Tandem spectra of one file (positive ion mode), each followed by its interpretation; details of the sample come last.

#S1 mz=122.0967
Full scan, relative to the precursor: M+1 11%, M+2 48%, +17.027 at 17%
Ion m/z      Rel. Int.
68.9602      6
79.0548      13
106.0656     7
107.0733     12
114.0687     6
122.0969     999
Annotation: Ion C8H12N+, likely [M+H]+ of C8H11N; structure open. Retention time: 1322 s. Collision energy 35.
Structure candidates for C8H11N [M+H]+, most likely first: N,N-Dimethylaniline, CN(C)c1ccccc1: 30% | 2,4,6-Trimethylpyridine, Cc1cc(C)nc(C)c1: 9% | 2,5-Xylidine, Cc1ccc(C)c(N)c1: 9% | none of these: 52%
Peak assignments: 79.0548 = C6H7+ | 106.0656 = C7H8N+ | 122.0969 = C8H12N+ precursor

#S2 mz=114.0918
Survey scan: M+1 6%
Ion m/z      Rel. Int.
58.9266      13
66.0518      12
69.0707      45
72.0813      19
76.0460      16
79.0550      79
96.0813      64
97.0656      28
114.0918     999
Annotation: Ion formula C6H12NO+; adduct and structure open. Retention time: 1341 s. Collision energy 35.
Peak assignments: 69.0707 = C5H9+ | 72.0813 = C4H10N+ | 79.0550 = C6H7+ | 96.0813 = C6H10N+ | 97.0656 = C6H9O+ | 114.0918 = C6H12NO+ precursor

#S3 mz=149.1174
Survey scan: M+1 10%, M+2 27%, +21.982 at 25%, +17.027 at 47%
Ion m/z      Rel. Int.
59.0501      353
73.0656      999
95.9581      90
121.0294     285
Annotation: Ion C7H17O3+, likely [M+H]+ of C7H16O3; structure open. Likely class: Organooxygen compounds. Retention time: 1337 s. Collision energy 35.
Structure candidates for C7H16O3 [M+H]+, most likely first: 1-(1-methoxypropan-2-yloxy)propan-2-ol, COCC(C)OCC(C)O: 11% | 2-(2-methoxypropoxy)propan-1-ol, COC(C)COC(C)CO: 3% | none of these: 86%
Peak assignments: 59.0501 = C3H7O+ | 73.0656 = C4H9O+

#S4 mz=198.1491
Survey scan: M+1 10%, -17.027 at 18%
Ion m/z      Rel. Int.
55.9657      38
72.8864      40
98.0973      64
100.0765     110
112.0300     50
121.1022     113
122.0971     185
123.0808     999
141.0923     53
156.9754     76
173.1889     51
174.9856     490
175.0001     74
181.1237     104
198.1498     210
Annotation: Ion formula C11H20NO2+; adduct and structure open. Retention time: 1357 s. Collision energy 35.
Peak assignments: 98.0973 = C6H12N+ | 100.0765 = C5H10NO+ | 121.1022 = C9H13+ | 122.0971 = C8H12N+ | 123.0808 = C8H11O+ | 141.0923 = C8H13O2+ | 181.1237 = C11H17O2+ | 198.1498 = C11H20NO2+ precursor

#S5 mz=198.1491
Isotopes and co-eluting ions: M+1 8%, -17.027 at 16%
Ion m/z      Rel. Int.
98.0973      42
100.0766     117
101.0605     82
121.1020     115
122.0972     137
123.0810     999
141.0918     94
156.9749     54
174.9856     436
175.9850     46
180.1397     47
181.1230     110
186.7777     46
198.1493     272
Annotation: Ion formula C11H20NO2+; adduct and structure open. Retention time: 1334 s. Collision energy 35.
Peak assignments: 98.0973 = C6H12N+ | 100.0766 = C5H10NO+ | 101.0605 = C5H9O2+ | 121.1020 = C9H13+ | 122.0972 = C8H12N+ | 123.0810 = C8H11O+ | 141.0918 = C8H13O2+ | 180.1397 = C11H18NO+ | 181.1230 = C11H17O2+ | 198.1493 = C11H20NO2+ precursor

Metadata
Organism or sample type: Mus musculus
Instrument: Thermo Q Exactive Orbitrap
Study design: Primary NK cells from human blood and mouse spleen were profiled by metabolomics either freshly isolated or after 3 days of IL-2/IL-15 culture. The design compares naive and cytokine-activated NK cells.
Sample metadata: treatment: IL-2 and IL-15 stimulation; material: primary NK cells from spleen
Data set: Primary human and mouse NK cell metabolomics
